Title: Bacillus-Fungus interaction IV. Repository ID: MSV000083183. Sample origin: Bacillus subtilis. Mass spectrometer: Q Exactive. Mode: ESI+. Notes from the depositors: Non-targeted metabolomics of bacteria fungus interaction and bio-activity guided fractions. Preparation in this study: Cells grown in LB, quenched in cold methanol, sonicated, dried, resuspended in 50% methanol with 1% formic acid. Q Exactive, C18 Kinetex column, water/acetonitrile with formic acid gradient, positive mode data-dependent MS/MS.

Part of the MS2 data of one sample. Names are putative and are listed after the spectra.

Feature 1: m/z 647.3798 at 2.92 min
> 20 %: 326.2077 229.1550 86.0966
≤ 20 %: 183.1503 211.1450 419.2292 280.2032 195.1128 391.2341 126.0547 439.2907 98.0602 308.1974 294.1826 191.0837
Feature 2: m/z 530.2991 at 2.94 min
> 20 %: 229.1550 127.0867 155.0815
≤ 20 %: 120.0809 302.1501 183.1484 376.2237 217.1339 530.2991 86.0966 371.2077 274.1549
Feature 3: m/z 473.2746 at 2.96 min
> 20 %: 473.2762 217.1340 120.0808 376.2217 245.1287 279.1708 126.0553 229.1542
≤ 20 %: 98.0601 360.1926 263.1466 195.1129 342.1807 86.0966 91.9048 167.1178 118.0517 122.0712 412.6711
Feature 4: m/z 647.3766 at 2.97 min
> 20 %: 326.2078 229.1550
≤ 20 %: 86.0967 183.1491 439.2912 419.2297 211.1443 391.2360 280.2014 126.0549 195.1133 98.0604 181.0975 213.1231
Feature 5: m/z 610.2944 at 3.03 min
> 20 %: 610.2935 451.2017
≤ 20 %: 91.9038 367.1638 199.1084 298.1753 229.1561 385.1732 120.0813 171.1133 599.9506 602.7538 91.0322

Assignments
1 (647.3798): Ion C32H51N6O8+, likely [M+H]+ of C32H50N6O8; structure open.
Peak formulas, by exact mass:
m/z 439.2907 C22H39N4O5+
m/z 419.2292 C21H31N4O5+
m/z 326.2077 C16H28N3O4+
m/z 280.2032 C15H26N3O2+
m/z 229.1550 C11H21N2O3+
m/z 211.1450 C11H19N2O2+
m/z 195.1128 C10H15N2O2+
m/z 183.1503 C10H19N2O+
m/z 126.0547 C6H8NO2+
m/z 98.0602 C5H8NO+
m/z 86.0966 C5H12N+
2 (530.2991): Ion C27H40N5O6+, likely [M+H]+ of C27H39N5O6; structure open.
Candidates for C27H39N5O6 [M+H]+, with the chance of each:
CCC(C)C(NC(=O)C1CCCN1C(=O)C(Cc1ccccc1)NC(=O)C1CCCN1C(=O)CN)C(=O)O: 49%
CC(C)CC(NC(=O)C1CCCN1C(=O)C(Cc1ccccc1)NC(=O)C1CCCN1C(=O)CN)C(=O)O: 21%
not listed: 30%
Peak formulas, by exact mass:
m/z 530.2991 C27H40N5O6+ (precursor)
m/z 302.1501 C16H20N3O3+
m/z 229.1550 C11H21N2O3+
m/z 155.0815 C7H11N2O2+
m/z 127.0867 C6H11N2O+
m/z 120.0809 C8H10N+
3 (473.2746): Ion C25H37N4O5+, likely [M+H]+ of C25H36N4O5; structure open.
Peak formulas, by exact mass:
m/z 473.2762 C25H37N4O5+ (precursor)
m/z 376.2217 C20H30N3O4+
m/z 360.1926 C19H26N3O4+
m/z 342.1807 C19H24N3O3+
m/z 279.1708 C15H23N2O3+
m/z 245.1287 C14H17N2O2+
m/z 229.1542 C11H21N2O3+
m/z 217.1340 C13H17N2O+
m/z 195.1129 C10H15N2O2+
m/z 167.1178 C9H15N2O+
m/z 126.0553 C6H8NO2+
m/z 122.0712 C6H8N3+
m/z 120.0808 C8H10N+
m/z 98.0601 C5H8NO+
m/z 86.0966 C5H12N+
4 (647.3766): Ion C32H51N6O8+, likely [M+H]+ of C32H50N6O8; structure open.
Peak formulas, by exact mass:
m/z 439.2912 C22H39N4O5+
m/z 419.2297 C21H31N4O5+
m/z 326.2078 C16H28N3O4+
m/z 280.2014 C15H26N3O2+
m/z 229.1550 C11H21N2O3+
m/z 211.1443 C11H19N2O2+
m/z 183.1491 C10H19N2O+
m/z 126.0549 C6H8NO2+
m/z 86.0967 C5H12N+
5 (610.2944): No annotation.
